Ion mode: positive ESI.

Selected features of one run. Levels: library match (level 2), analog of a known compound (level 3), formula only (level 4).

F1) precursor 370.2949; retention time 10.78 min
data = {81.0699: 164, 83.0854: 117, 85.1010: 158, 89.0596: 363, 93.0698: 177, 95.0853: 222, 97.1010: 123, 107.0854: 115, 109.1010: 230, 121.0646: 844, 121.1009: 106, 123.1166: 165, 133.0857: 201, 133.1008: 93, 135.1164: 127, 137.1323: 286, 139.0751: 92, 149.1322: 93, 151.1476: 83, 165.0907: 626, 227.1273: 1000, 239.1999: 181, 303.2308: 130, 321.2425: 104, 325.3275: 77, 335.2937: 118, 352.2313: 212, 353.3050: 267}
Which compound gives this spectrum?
C21H40NO4+; most likely C21H36O4 as [M+NH4]+. No structure assigned.
Fragment ions: m/z 321.2425 C20H33O3+ loss of CH7NO; m/z 303.2308 C20H31O2+ loss of CH9NO2; m/z 239.1999 C15H27O2+ loss of C6H13NO2; m/z 227.1273 C12H19O4+ loss of C9H21N; m/z 165.0907 C10H13O2+; m/z 151.1476 C11H19+; m/z 149.1322 C11H17+; m/z 139.0751 C8H11O2+; m/z 137.1323 C10H17+; m/z 135.1164 C10H15+; m/z 123.1166 C9H15+; m/z 121.0646 C8H9O+; m/z 109.1010 C8H13+; m/z 107.0854 C8H11+; m/z 97.1010 C7H13+; m/z 95.0853 C7H11+; m/z 93.0698 C7H9+; m/z 85.1010 C6H13+; m/z 83.0854 C6H11+; m/z 81.0699 C6H9+

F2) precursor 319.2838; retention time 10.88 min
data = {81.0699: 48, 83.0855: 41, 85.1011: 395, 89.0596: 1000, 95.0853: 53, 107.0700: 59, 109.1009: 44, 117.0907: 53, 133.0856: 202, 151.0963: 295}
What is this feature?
Formula C18H38O4, ion [M+H]+. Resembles Triethylene Glycol Monododecyl Ether (C(CCCC)CCCCCCCOCCOCCOCCO) but not peak for peak; possibly an isomer. Chain isomers are possible.
Fragment ions: m/z 151.0963 C6H15O4+ loss of C12H24; m/z 107.0700 C4H11O3+; m/z 85.1011 C6H13+

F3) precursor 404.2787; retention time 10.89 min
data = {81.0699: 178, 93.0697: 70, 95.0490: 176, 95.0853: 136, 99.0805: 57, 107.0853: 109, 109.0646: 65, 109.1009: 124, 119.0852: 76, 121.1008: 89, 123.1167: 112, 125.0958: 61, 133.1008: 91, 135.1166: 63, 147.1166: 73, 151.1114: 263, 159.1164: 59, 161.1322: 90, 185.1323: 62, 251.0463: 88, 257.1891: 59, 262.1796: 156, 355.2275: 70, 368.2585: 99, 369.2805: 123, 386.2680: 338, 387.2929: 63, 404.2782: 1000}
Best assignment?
The ion is C24H38NO4+.
Fragment ions: m/z 404.2782 C24H38NO4+ precursor; m/z 386.2680 C24H36NO3+ loss of H2O; m/z 368.2585 C24H34NO2+ loss of 2 H2O; m/z 262.1796 C16H24NO2+ loss of C8H14O2; m/z 257.1891 C18H25O+ loss of C6H13NO3; m/z 185.1323 C14H17+; m/z 161.1322 C12H17+; m/z 151.1114 C10H15O+; m/z 147.1166 C11H15+; m/z 135.1166 C10H15+; m/z 125.0958 C8H13O+; m/z 123.1167 C9H15+; m/z 119.0852 C9H11+; m/z 109.1009 C8H13+; m/z 109.0646 C7H9O+; m/z 107.0853 C8H11+; m/z 99.0805 C6H11O+; m/z 95.0853 C7H11+; m/z 95.0490 C6H7O+; m/z 93.0697 C7H9+; m/z 81.0699 C6H9+

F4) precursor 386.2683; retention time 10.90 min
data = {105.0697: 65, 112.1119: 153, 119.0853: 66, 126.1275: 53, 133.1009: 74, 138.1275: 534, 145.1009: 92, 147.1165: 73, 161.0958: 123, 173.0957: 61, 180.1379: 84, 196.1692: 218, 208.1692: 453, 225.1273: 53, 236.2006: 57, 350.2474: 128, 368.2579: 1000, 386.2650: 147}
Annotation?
The ion is C24H36NO3+.
Fragment ions: m/z 386.2650 C24H36NO3+ precursor; m/z 368.2579 C24H34NO2+ loss of H2O; m/z 350.2474 C24H32NO+ loss of 2 H2O; m/z 236.2006 C15H26NO+ loss of C9H10O2; m/z 225.1273 C16H17O+ loss of C8H19NO2; m/z 208.1692 C13H22NO+ loss of C11H14O2; m/z 196.1692 C12H22NO+ loss of C12H14O2; m/z 180.1379 C11H18NO+; m/z 173.0957 C12H13O+; m/z 161.0958 C11H13O+; m/z 147.1165 C11H15+; m/z 138.1275 C9H16N+; m/z 126.1275 C8H16N+; m/z 119.0853 C9H11+; m/z 112.1119 C7H14N+; m/z 105.0697 C8H9+

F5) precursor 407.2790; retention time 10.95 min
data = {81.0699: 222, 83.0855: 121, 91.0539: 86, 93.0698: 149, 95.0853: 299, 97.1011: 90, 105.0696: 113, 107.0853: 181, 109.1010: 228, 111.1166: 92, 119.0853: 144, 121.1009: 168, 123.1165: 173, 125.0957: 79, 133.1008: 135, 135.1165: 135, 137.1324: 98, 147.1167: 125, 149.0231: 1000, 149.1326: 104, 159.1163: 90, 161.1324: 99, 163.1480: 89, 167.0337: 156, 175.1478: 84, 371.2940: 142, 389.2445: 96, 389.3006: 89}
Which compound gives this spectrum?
The ion is C24H39O5+.
Fragment ions: m/z 175.1478 C13H19+; m/z 167.0337 C8H7O4+; m/z 163.1480 C12H19+; m/z 161.1324 C12H17+; m/z 149.1326 C11H17+; m/z 149.0231 C8H5O3+; m/z 147.1167 C11H15+; m/z 137.1324 C10H17+; m/z 135.1165 C10H15+; m/z 125.0957 C8H13O+; m/z 123.1165 C9H15+; m/z 119.0853 C9H11+; m/z 111.1166 C8H15+; m/z 109.1010 C8H13+; m/z 107.0853 C8H11+; m/z 105.0696 C8H9+; m/z 97.1011 C7H13+; m/z 95.0853 C7H11+; m/z 93.0698 C7H9+; m/z 91.0539 C7H7+; m/z 83.0855 C6H11+; m/z 81.0699 C6H9+
